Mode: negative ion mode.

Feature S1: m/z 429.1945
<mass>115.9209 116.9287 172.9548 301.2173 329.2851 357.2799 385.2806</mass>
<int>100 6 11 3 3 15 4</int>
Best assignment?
Unassigned.

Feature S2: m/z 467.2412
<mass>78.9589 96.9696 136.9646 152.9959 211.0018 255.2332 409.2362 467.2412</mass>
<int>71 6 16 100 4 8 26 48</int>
<annotation>"O3P-" "H2O4P-" "C2H2O5P-" "C3H6O5P-" "" "C16H31O2-" "C19H38O7P- (loss of C2H2O2)" "precursor"</annotation>
What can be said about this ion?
Likely formula C21H41O9P ([M-H]-, ion C21H40O9P-). Class: Glycerophospholipids. Estimated probability 0.99.
Chance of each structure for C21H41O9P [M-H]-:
  CCCCCCCCCCCCCCCC(=O)OCC(O)COP(=O)(O)OCC(=O)O (in silico) (0.14)
  not listed (0.86)

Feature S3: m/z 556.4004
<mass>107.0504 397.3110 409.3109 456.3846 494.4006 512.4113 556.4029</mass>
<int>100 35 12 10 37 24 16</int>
<annotation>"C7H7O-" "C27H41O2-" "C28H41O2-" "C30H50NO2-" "C33H52NO2- (loss of CH2O3)" "C33H54NO3- (loss of CO2)" "precursor"</annotation>
Identity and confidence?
Best ion formula, uncertain: C34H54NO5-. Estimated probability 0.73.
Chance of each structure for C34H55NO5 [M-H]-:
  CC1(C)CCC2(C(=O)NCCCC(=O)O)CCC3(C)C(=CCC4C5(C)CC(O)C(O)C(C)(C)C5CCC43C)C2C1 (0.11)
  not listed (0.89)

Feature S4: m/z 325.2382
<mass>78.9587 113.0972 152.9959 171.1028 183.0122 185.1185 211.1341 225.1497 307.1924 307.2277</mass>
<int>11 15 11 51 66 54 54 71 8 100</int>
<annotation>"" "C7H13O-" "" "C9H15O3-" "" "C10H17O3-" "C12H19O3-" "C13H21O3-" "" "C19H31O3- (loss of H2O)"</annotation>
Best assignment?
The ion is C19H33O4-. Estimated probability 1.00.

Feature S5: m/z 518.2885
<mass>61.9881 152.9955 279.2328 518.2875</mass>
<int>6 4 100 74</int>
<annotation>"" "C3H6O5P-" "C18H31O2-" "precursor"</annotation>
Identity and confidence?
Likely formula C25H46NO8P ([M-H]-, ion C25H45NO8P-). Class: Glycerophospholipids. Estimated probability 0.97.
Chance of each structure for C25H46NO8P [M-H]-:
  CCCCCC=CCC=CCCCCCCCC(=O)OCC(O)COP(=O)(O)OCCNC(C)=O (0.42)
  CCCCCC=CCC=CCCCCCCCC(=O)OC(CO)COP(=O)(O)OCCNC(C)=O (in silico) (0.04)
  not listed (0.54)

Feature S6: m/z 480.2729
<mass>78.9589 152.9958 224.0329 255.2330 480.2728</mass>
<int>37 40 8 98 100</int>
<annotation>"O3P-" "C3H6O5P-" "C6H11NO6P-" "C16H31O2-" "precursor"</annotation>
What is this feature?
Likely formula C22H44NO8P ([M-H]-, ion C22H43NO8P-). Class: Glycerophospholipids. Estimated probability 0.99.
Chance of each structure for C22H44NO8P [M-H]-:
  CCCCCCCCCCCCCCCC(=O)OCC(O)COP(=O)(O)OCCNC=O (in silico) (0.10)
  CCCCCCCCCCCCCCCC(=O)OCC(COP(=O)(O)OCCN)OC=O (in silico) (0.07)
  not listed (0.83)

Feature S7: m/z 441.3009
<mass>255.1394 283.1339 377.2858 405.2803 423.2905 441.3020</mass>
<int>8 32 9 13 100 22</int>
<annotation>"C17H19O2-" "C18H19O3-" "C27H37O- (loss of CH2O2 + H2O)" "C28H37O2- (loss of 2 H2O)" "C28H39O3- (loss of H2O)" "precursor"</annotation>
What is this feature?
Likely formula C28H42O4 ([M-H]-, ion C28H41O4-). Estimated probability 0.98.

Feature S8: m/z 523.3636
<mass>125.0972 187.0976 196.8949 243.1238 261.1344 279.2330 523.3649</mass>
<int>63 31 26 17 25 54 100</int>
<annotation>"C8H13O-" "C9H15O4-" "" "C12H19O5-" "C12H21O6-" "C18H31O2-" "precursor"</annotation>
Annotation?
The ion is C30H51O7-. Class: Glycerolipids. Estimated probability 0.99.

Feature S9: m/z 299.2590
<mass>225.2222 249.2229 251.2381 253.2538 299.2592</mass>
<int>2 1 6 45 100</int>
<annotation>"" "" "C17H31O- (loss of CH4O2)" "C17H33O- (loss of CH2O2)" "precursor"</annotation>
Which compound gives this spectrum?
The ion is C18H35O3-. Class: Fatty Acyls. Estimated probability 1.00.

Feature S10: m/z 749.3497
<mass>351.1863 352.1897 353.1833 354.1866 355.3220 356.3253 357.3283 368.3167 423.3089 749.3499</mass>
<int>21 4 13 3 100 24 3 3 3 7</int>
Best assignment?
Unknown.

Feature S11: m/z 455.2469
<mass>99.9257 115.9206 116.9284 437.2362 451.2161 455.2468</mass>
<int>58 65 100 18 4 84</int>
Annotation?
No annotation.

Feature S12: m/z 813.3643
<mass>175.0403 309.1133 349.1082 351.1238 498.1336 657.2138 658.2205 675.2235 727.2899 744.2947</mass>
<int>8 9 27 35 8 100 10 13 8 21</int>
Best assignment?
Unknown.

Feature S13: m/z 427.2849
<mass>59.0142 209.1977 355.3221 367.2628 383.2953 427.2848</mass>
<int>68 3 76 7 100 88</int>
<annotation>"C2H3O2-" "" "" "" "C26H39O2- (loss of CO2)" "precursor"</annotation>
Which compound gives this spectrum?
Likely formula C27H40O4 ([M-H]-, ion C27H39O4-). Estimated probability 0.95.
Chance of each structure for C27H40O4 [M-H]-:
  CC(=O)OC1CC2C3(C)CCCC(C)(C)C3CCC2(C)C2CC=C(C=O)C(C=O)C12C (0.15)
  not listed (0.85)

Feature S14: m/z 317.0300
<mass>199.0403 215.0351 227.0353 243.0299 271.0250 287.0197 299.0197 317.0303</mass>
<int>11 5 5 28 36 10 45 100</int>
<annotation>"C12H7O3-" "C12H7O4-" "C13H7O4- (loss of C2H2O4)" "C13H7O5- (loss of C2H2O3)" "" "" "" "precursor"</annotation>
Identity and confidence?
The ion is C15H9O8-. Class: Anthracenes. Estimated probability 1.00.

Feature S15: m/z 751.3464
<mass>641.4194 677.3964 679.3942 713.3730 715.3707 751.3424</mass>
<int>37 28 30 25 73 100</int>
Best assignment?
Unassigned.

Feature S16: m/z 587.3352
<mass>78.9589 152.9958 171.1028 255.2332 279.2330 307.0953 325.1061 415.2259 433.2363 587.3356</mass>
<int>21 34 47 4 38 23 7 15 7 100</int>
<annotation>"O3P-" "C3H6O5P-" "C9H15O3-" "C16H31O2-" "C18H31O2-" "C12H20O7P-" "C12H22O8P-" "C21H36O6P-" "C21H38O7P-" "precursor"</annotation>
What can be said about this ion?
The ion is C30H52O9P-. Class: Glycerophospholipids. Estimated probability 1.00.

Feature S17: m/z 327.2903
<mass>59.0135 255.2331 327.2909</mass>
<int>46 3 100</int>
<annotation>"C2H3O2-" "C16H31O2- (loss of C4H8O)" "precursor"</annotation>
Best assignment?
The ion is C20H39O3-. Estimated probability 0.98.

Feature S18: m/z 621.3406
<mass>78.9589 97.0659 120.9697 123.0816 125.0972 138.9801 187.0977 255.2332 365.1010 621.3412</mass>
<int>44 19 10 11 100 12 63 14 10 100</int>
<annotation>"O3P-" "C6H9O-" "C2H2O4P-" "C8H11O-" "C8H13O-" "C2H4O5P-" "C9H15O4-" "C16H31O2-" "C14H22O9P-" "precursor"</annotation>
Which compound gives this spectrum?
Likely formula C30H55O11P ([M-H]-, ion C30H54O11P-). Class: Glycerophospholipids. Estimated probability 0.98.

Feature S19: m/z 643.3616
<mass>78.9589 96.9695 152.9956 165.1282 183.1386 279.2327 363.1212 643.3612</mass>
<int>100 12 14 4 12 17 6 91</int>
<annotation>"O3P-" "H2O4P-" "C3H6O5P-" "C11H17O-" "C11H19O2-" "C18H31O2-" "C15H24O8P-" "precursor"</annotation>
What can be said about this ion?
Likely formula C33H57O10P ([M-H]-, ion C33H56O10P-). Class: Glycerophospholipids. Estimated probability 0.94.

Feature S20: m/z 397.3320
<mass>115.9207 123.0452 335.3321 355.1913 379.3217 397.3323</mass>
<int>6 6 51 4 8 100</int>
<annotation>"" "C7H7O2-" "C23H43O- (loss of CH2O3)" "" "C24H43O3- (loss of H2O)" "precursor"</annotation>
Identity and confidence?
The ion is C24H45O4-. Class: Fatty Acyls. Estimated probability 1.00.
